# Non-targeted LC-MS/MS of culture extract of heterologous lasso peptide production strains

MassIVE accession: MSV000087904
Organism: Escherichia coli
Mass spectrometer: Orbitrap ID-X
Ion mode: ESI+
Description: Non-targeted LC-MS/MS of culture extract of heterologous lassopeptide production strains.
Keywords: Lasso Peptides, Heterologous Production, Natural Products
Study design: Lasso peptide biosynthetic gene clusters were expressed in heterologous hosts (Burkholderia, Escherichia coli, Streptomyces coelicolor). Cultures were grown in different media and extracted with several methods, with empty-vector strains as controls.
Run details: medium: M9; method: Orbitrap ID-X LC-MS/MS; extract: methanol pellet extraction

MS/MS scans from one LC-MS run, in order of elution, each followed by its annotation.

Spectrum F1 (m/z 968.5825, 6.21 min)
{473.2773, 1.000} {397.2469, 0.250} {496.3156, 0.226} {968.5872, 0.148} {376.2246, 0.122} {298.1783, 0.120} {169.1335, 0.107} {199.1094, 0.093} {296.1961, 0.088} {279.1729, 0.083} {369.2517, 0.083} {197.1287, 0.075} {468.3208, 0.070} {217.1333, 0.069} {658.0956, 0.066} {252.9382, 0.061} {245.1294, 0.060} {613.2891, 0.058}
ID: Likely formula C49H77N9O11 ([M+H]+, ion C49H78N9O11+). Likely class: Polypeptides. Estimated probability 0.91.
Peaks: m/z 968.5872 precursor; m/z 369.2517 C19H29N8+; m/z 296.1961 C15H26N3O3+; m/z 217.1333 C13H17N2O+; m/z 197.1287 C10H17N2O2+; m/z 169.1335 C9H17N2O+
Ranked candidates for C49H77N9O11 [M+H]+: CC(C)CC(NC(=O)C(Cc1ccccc1)NC(=O)C1CCCN1C(=O)C1CCCN1C(=O)C(NC(=O)C(NC(=O)C(NC(=O)C1CCCN1C(=O)C(N)C(C)O)C(C)C)C(C)C)C(C)C)C(=O)O 0.29; something else 0.71

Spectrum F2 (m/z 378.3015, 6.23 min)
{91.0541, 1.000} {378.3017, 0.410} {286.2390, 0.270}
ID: The ion is C23H40NO3+. Estimated probability 0.97.
Peaks: m/z 378.3017 precursor; m/z 91.0541 C7H7+

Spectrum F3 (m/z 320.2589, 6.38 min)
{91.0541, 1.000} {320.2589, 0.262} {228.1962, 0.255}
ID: Likely formula C20H34NO2 ([M]+, ion C20H34NO2+). Likely class: Benzene and substituted derivatives. Estimated probability 0.94.
Peaks: m/z 320.2589 precursor; m/z 228.1962 C13H26NO2+ loss of C7H8; m/z 91.0541 C7H7+
Ranked candidates for C20H34NO2 [M]+: C[N+](C)(CCCCCCCCCCC(=O)O)Cc1ccccc1 (in silico) 0.17; something else 0.83

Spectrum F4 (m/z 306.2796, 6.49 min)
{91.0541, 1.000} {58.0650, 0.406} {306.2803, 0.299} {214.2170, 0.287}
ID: Likely formula C20H36NO ([M]+, ion C20H36NO+). Likely class: Benzene and substituted derivatives. Estimated probability 0.84.
Peaks: m/z 306.2803 precursor; m/z 214.2170 C13H28NO+ loss of C7H8; m/z 91.0541 C7H7+; m/z 58.0650 C3H8N+
Ranked candidates for C20H36NO [M]+: CCCCCCCCCCCC[N+](C)(O)Cc1ccccc1 (in silico) 0.07; C[N+](C)(CCCCCCCCCCCO)Cc1ccccc1 (in silico) 0.06; something else 0.87

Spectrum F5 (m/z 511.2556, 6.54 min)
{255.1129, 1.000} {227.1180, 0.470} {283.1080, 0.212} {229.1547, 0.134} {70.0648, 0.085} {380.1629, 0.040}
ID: Likely formula C27H34N4O6 ([M+H]+, ion C27H35N4O6+). Estimated probability 0.94.
Peaks: m/z 283.1080 C16H15N2O3+; m/z 255.1129 C15H15N2O2+; m/z 229.1547 C11H21N2O3+; m/z 227.1180 C14H15N2O+; m/z 70.0648 C4H8N+

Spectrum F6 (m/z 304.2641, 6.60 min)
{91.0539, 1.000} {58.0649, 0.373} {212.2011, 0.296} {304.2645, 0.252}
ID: Likely formula C20H34NO ([M]+, ion C20H34NO+). Estimated probability 0.95.
Peaks: m/z 304.2645 precursor; m/z 212.2011 C13H26NO+ loss of C7H8; m/z 91.0539 C7H7+; m/z 58.0649 C3H8N+
Ranked candidates for C20H34NO [M]+: CC(=O)CCCCCCCCC[N+](C)(C)Cc1ccccc1 (in silico) 0.22; something else 0.78

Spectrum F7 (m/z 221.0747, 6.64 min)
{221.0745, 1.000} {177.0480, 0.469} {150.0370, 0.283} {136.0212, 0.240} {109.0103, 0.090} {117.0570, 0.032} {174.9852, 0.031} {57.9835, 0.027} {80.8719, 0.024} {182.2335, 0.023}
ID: [M+H]+ of C11H12N2OS: 2-(4-Morpholinyl)benzothiazole, c1ccc2sc(N3CCOCC3)nc2c1. Likely class: Benzothiazoles. Estimated probability 0.92.
Peaks: m/z 221.0745 precursor; m/z 177.0480 C9H9N2S+ loss of C2H4O; m/z 150.0370 C8H8NS+ loss of C3H5NO; m/z 136.0212 C7H6NS+ loss of C4H7NO; m/z 109.0103 C6H5S+
Ranked candidates for C11H12N2OS [M+H]+: 2-(4-Morpholinyl)benzothiazole, c1ccc2sc(N3CCOCC3)nc2c1 0.92; something else 0.08

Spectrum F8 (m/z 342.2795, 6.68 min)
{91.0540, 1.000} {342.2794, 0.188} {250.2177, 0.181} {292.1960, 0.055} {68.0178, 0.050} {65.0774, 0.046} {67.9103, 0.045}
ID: The ion is C23H36NO+. Estimated probability 0.91.
Peaks: m/z 342.2794 precursor; m/z 91.0540 C7H7+
